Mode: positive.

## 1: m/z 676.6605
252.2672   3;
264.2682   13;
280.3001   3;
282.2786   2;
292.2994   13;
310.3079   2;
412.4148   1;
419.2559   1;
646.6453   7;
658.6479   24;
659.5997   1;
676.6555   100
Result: Fragments are those of a ceramide. Mass fits Cer 44:2;O2, C44H85NO3, as [M+H]+. Eluted at 523 s.
Fragment ions: 252.2672: C17H34N+; 264.2682: C18H34N+; 280.3001: C19H38N+; 282.2786: C18H36NO+; 292.2994: C20H38N+; 412.4148: C26H54NO2+; 646.6453: C43H84NO2+ loss of CH2O; 658.6479: C44H84NO2+ loss of H2O; 676.6555: C44H86NO3+ (precursor)

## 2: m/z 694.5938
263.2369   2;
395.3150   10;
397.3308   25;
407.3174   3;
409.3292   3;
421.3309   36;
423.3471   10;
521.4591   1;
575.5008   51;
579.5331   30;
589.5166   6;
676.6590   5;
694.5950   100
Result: Likely formula C42H76O6 ([M+NH4]+, ion C42H80NO6+). Eluted at 528 s.
Fragment ions: 263.2369: C18H31O+; 395.3150: C24H43O4+; 397.3308: C24H45O4+; 407.3174: C25H43O4+; 409.3292: C25H45O4+; 421.3309: C26H45O4+; 423.3471: C26H47O4+; 575.5008: C37H67O4+; 579.5331: C37H71O4+; 589.5166: C38H69O4+; 694.5950: C42H80NO6+ (precursor)

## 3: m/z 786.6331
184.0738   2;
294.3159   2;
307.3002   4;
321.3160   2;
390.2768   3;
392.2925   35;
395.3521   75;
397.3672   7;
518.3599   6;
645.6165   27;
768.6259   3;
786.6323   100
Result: Likely formula C45H88NO7P ([M+H]+, ion C45H89NO7P+). Eluted at 528 s.
Fragment ions: 307.3002: C21H39O+; 395.3521: C25H47O3+; 397.3672: C25H49O3+; 518.3599: C27H53NO6P+; 645.6165: C43H81O3+; 768.6259: C45H87NO6P+ loss of H2O; 786.6323: C45H89NO7P+ (precursor)

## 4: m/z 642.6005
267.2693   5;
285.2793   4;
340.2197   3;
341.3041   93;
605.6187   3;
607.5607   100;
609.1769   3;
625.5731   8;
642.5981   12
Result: DG 18:0_18:0, C39H76O5, [M+NH4]+; diacylglycerol by its class-specific fragments. Eluted at 531 s.
Fragment ions: 267.2693: C18H35O+; 341.3041: C21H41O3+; 625.5731: C39H77O5+ loss of NH3; 642.5981: C39H80NO5+ (precursor)

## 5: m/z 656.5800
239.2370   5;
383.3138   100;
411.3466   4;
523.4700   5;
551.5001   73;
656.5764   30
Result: triacylglycerol; TG 36:0; C39H74O6; [M+NH4]+. Sum composition; the individual chains are not resolved. Eluted at 531 s.
Fragment ions: 239.2370: C16H31O+; 383.3138: C23H43O4+; 411.3466: C25H47O4+; 523.4700: C33H63O4+; 551.5001: C35H67O4+; 656.5764: C39H78NO6+ (precursor)

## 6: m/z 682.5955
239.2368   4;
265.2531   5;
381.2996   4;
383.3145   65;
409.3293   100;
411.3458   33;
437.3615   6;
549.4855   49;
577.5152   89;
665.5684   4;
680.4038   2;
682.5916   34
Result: triacylglycerol; TG 38:1; C41H76O6; [M+NH4]+. Eluted at 533 s.
Fragment ions: 265.2531: C18H33O+; 383.3145: C23H43O4+; 409.3293: C25H45O4+; 411.3458: C25H47O4+; 437.3615: C27H49O4+; 549.4855: C35H65O4+; 577.5152: C37H69O4+; 682.5916: C41H80NO6+ (precursor)

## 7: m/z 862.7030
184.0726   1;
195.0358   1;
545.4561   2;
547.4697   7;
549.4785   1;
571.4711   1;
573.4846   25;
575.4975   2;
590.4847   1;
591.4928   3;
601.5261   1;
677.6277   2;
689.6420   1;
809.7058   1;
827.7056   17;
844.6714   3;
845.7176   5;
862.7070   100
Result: [M+Na]+ of HexCer 44:1;O2, C50H97NO8. This ion alone may not settle the call. Eluted at 534 s.
Fragment ions: 545.4561: C33H62NaO4+; 573.4846: C35H66NaO4+; 575.4975: C35H68NaO4+; 591.4928: C35H68NaO5+; 677.6277: C47H81O2+; 862.7070: C50H97NNaO8+ (precursor)

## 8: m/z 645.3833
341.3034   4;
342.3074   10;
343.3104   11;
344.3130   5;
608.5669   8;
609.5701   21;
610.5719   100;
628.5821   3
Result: Unassigned. Eluted at 535 s.

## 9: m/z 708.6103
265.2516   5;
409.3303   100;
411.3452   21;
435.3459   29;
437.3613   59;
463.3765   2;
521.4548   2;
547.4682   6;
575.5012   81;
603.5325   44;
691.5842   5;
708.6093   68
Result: [M+NH4]+ of TG 40:2, C43H78O6 (rule-based lipid annotation). Only the total of carbons and double bonds is known. Eluted at 536 s.
Fragment ions: 265.2516: C18H33O+; 409.3303: C25H45O4+; 411.3452: C25H47O4+; 435.3459: C27H47O4+; 437.3613: C27H49O4+; 547.4682: C35H63O4+; 575.5012: C37H67O4+; 603.5325: C39H71O4+; 691.5842: C43H79O6+ loss of NH3; 708.6093: C43H82NO6+ (precursor)

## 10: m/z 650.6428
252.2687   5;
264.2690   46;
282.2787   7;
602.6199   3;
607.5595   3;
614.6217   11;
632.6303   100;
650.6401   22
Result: Head-group and chain ions give ceramide: Cer 18:1;O2/24:0, C42H83NO3, [M+H]+. Eluted at 540 s.
Fragment ions: 252.2687: C17H34N+; 264.2690: C18H34N+; 282.2787: C18H36NO+; 614.6217: C42H80NO+ loss of 2 H2O; 632.6303: C42H82NO2+ loss of H2O; 650.6401: C42H84NO3+ (precursor)

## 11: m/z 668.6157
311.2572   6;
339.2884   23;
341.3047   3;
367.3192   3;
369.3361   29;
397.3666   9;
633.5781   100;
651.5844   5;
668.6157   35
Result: diacylglycerol; DG 18:1_20:0; C41H78O5; [M+NH4]+. Eluted at 540 s.
Fragment ions: 311.2572: C19H35O3+; 339.2884: C21H39O3+; 369.3361: C23H45O3+; 397.3666: C25H49O3+; 633.5781: C41H77O4+ loss of H2O + NH3; 668.6157: C41H82NO5+ (precursor)

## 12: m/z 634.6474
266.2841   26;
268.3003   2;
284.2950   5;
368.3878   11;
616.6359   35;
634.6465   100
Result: Composition C42H84NO2+; not identified further. Eluted at 543 s.
Fragment ions: 266.2841: C18H36N+; 268.3003: C18H38N+; 284.2950: C18H38NO+; 368.3878: C24H50NO+; 616.6359: C42H82NO+ loss of H2O; 634.6465: C42H84NO2+ (precursor)

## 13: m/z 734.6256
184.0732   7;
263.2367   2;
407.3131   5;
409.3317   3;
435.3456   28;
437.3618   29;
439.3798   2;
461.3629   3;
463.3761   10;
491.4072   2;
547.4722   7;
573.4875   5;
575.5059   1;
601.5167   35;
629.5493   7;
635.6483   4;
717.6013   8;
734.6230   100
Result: [M+NH4]+ of TG 42:3, C45H80O6 (rule-based lipid annotation). Only the total of carbons and double bonds is known. Eluted at 544 s.
Fragment ions: 263.2367: C18H31O+; 407.3131: C25H43O4+; 409.3317: C25H45O4+; 435.3456: C27H47O4+; 437.3618: C27H49O4+; 439.3798: C27H51O4+; 461.3629: C29H49O4+; 463.3761: C29H51O4+; 491.4072: C31H55O4+; 547.4722: C35H63O4+; 573.4875: C37H65O4+; 575.5059: C37H67O4+; 601.5167: C39H69O4+; 629.5493: C41H73O4+; 717.6013: C45H81O6+ loss of NH3; 734.6230: C45H84NO6+ (precursor)

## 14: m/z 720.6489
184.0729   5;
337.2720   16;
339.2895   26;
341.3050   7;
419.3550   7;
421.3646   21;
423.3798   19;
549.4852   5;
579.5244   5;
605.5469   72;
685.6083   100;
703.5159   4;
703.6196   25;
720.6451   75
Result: DG 42:3, C45H82O5, [M+NH4]+; diacylglycerol by its class-specific fragments. Eluted at 546 s.
Fragment ions: 337.2720: C21H37O3+; 339.2895: C21H39O3+; 341.3050: C21H41O3+; 419.3550: C27H47O3+; 421.3646: C27H49O3+; 549.4852: C35H65O4+; 605.5469: C39H73O4+; 685.6083: C45H81O4+ loss of H2O + NH3; 703.6196: C45H83O5+ loss of NH3; 720.6451: C45H86NO5+ (precursor)

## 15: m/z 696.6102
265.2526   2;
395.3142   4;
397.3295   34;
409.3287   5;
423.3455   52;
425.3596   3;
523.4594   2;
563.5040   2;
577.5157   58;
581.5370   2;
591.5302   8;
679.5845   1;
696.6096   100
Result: Likely formula C42H78O6 ([M+NH4]+, ion C42H82NO6+). Likely class: Glycerolipids. Eluted at 548 s.
Fragment ions: 395.3142: C24H43O4+; 397.3295: C24H45O4+; 409.3287: C25H45O4+; 423.3455: C26H47O4+; 425.3596: C26H49O4+; 577.5157: C37H69O4+; 696.6096: C42H82NO6+ (precursor)

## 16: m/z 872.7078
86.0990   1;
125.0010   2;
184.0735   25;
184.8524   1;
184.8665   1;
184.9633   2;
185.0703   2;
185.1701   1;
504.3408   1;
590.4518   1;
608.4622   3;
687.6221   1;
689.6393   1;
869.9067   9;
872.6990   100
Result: Lipid: PC 42:1 (C50H98NO8P, [M+H]+). Eluted at 549 s.
Fragment ions: 125.0010: C2H6O4P+; 184.0735: C5H15NO4P+; 608.4622: C32H67NO7P+

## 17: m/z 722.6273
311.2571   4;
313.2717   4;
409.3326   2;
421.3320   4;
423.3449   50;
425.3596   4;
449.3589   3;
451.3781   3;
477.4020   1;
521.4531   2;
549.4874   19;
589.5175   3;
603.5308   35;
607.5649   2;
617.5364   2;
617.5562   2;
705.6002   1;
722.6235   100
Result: [M+NH4]+ of TG 41:2, C44H80O6 (rule-based lipid annotation). Eluted at 550 s.
Fragment ions: 311.2571: C19H35O3+; 313.2717: C19H37O3+; 409.3326: C25H45O4+; 421.3320: C26H45O4+; 423.3449: C26H47O4+; 425.3596: C26H49O4+; 451.3781: C28H51O4+; 549.4874: C35H65O4+; 589.5175: C38H69O4+; 603.5308: C39H71O4+; 607.5649: C39H75O4+; 722.6235: C44H84NO6+ (precursor)

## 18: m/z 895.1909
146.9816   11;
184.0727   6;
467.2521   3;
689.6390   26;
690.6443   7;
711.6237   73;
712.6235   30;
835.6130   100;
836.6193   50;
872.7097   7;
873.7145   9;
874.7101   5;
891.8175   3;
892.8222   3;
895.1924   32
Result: Unknown. Eluted at 554 s.

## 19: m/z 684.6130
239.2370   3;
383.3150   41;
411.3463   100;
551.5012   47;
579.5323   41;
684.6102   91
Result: triacylglycerol; TG 38:0; C41H78O6; [M+NH4]+. Eluted at 556 s.
Fragment ions: 383.3150: C23H43O4+; 411.3463: C25H47O4+; 551.5012: C35H67O4+; 579.5323: C37H71O4+; 684.6102: C41H82NO6+ (precursor)

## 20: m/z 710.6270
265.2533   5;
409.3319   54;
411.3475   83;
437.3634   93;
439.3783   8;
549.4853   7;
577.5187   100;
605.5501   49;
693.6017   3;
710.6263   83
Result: Lipid: TG 40:1 (C43H80O6, [M+NH4]+). Only the total of carbons and double bonds is known. Eluted at 558 s.
Fragment ions: 265.2533: C18H33O+; 409.3319: C25H45O4+; 411.3475: C25H47O4+; 437.3634: C27H49O4+; 439.3783: C27H51O4+; 549.4853: C35H65O4+; 577.5187: C37H69O4+; 605.5501: C39H73O4+; 710.6263: C43H84NO6+ (precursor)

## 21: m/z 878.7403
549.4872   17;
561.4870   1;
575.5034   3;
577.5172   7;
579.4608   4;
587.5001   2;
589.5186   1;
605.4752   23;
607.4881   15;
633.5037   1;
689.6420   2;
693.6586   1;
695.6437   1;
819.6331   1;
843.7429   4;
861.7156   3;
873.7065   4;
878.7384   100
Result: Not annotated. Eluted at 560 s.

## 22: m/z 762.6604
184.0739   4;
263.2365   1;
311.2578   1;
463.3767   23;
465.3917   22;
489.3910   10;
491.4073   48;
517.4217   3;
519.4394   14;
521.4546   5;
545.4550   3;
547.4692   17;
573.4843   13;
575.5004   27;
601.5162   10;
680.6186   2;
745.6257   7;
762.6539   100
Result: [M+NH4]+ of TG 44:3, C47H84O6 (rule-based lipid annotation). Eluted at 561 s.
Fragment ions: 463.3767: C29H51O4+; 465.3917: C29H53O4+; 489.3910: C31H53O4+; 491.4073: C31H55O4+; 517.4217: C33H57O4+; 519.4394: C33H59O4+; 521.4546: C33H61O4+; 545.4550: C35H61O4+; 547.4692: C35H63O4+; 573.4843: C37H65O4+; 575.5004: C37H67O4+; 601.5162: C39H69O4+; 680.6186: C42H82NO5+ loss of C5H6O; 762.6539: C47H88NO6+ (precursor)

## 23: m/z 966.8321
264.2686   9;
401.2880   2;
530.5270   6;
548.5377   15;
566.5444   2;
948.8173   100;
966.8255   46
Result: Likely formula C58H111NO9 ([M+H]+, ion C58H112NO9+). Eluted at 562 s.
Chance of each structure for C58H111NO9 [M+H]+: 0.17 CCCCCCCCCCCCCC=CC(O)C(COC1OC(CO)C(O)C(O)C1OC(=O)CCCCCCCCCCCCCCC)NC(=O)CCCCCCCCCCCCCCCCC (in silico); 0.03 CCCCCCCCCCCCCC=CC(O)C(COC1OC(COC(=O)CCCCCCCCCCCCCCC)C(O)C(O)C1O)NC(=O)CCCCCCCCCCCCCCCCC (in silico); 0.80 something else
Fragment ions: 264.2686: C18H34N+; 548.5377: C36H70NO2+; 948.8173: C58H110NO8+ loss of H2O; 966.8255: C58H112NO9+ (precursor)

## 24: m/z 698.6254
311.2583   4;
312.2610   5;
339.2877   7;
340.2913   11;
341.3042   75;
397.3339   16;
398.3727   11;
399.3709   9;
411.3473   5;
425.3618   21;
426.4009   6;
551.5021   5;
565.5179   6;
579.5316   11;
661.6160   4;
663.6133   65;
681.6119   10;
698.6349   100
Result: Formula only (level 4): ion C42H84NO6+; adduct uncertain. Eluted at 563 s.
Fragment ions: 311.2583: C19H35O3+; 339.2877: C21H39O3+; 341.3042: C21H41O3+; 397.3339: C24H45O4+; 411.3473: C25H47O4+; 425.3618: C26H49O4+; 551.5021: C35H67O4+; 565.5179: C36H69O4+; 579.5316: C37H71O4+; 698.6349: C42H84NO6+ (precursor)

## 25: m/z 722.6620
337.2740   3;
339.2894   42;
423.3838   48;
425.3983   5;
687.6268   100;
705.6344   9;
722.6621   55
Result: [M+NH4]+ of DG 18:1_24:1, C45H84O5 (rule-based lipid annotation). Eluted at 564 s.
Fragment ions: 339.2894: C21H39O3+; 423.3838: C27H51O3+; 425.3983: C27H53O3+; 687.6268: C45H83O4+ loss of H2O + NH3; 705.6344: C45H85O5+ loss of NH3; 722.6621: C45H88NO5+ (precursor)

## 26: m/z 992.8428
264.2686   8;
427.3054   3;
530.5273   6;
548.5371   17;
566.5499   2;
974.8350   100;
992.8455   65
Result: Likely formula C60H113NO9 ([M+H]+, ion C60H114NO9+). Likely class: Sphingolipids. Eluted at 565 s.
Chance of each structure for C60H113NO9 [M+H]+: 0.09 CCCCCCCCC=CCCCCCCCC(=O)OCC1OC(OCC(NC(=O)CCCCCCCCCCCCCCCCC)C(O)C=CCCCCCCCCCCCCC)C(O)C(O)C1O (in silico); 0.06 CCCCCCC=CCCCCCCCCCC(=O)OC1C(OCC(NC(=O)CCCCCCCCCCCCCCCCC)C(O)C=CCCCCCCCCCCCCC)OC(CO)C(O)C1O (in silico); 0.85 something else
Fragment ions: 264.2686: C18H34N+; 548.5371: C36H70NO2+; 974.8350: C60H112NO8+ loss of H2O; 992.8455: C60H114NO9+ (precursor)

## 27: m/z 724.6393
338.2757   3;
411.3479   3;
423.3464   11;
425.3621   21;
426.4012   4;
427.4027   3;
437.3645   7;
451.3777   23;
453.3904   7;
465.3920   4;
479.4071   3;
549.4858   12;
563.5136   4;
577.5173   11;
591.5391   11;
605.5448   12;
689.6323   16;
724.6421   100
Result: Composition C44H86NO6+; not identified further. Eluted at 565 s.
Fragment ions: 411.3479: C25H47O4+; 423.3464: C26H47O4+; 425.3621: C26H49O4+; 437.3645: C27H49O4+; 451.3777: C28H51O4+; 465.3920: C29H53O4+; 479.4071: C30H55O4+; 549.4858: C35H65O4+; 577.5173: C37H69O4+; 689.6323: C44H83NO4+•; 724.6421: C44H86NO6+ (precursor)

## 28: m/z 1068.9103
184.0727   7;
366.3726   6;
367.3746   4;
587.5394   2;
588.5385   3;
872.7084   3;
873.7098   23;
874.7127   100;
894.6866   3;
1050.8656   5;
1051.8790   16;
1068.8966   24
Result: Unknown. Eluted at 568 s.

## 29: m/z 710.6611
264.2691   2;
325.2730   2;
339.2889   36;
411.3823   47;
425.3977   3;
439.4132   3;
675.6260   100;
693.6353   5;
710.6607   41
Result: Lipid: DG 18:1_23:0 (C44H84O5, [M+NH4]+). Eluted at 573 s.
Fragment ions: 339.2889: C21H39O3+; 411.3823: C26H51O3+; 675.6260: C44H83O4+ loss of H2O + NH3; 693.6353: C44H85O5+ loss of NH3; 710.6607: C44H88NO5+ (precursor)

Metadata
Organism: Mus musculus
Time: 36 weeks of age
Material: sciatic nerve
Method: QTOF positive mode
Strain: BL6 (C57BL/6J)
Genotype: db/+ heterozygote
Treatment: control diet
Data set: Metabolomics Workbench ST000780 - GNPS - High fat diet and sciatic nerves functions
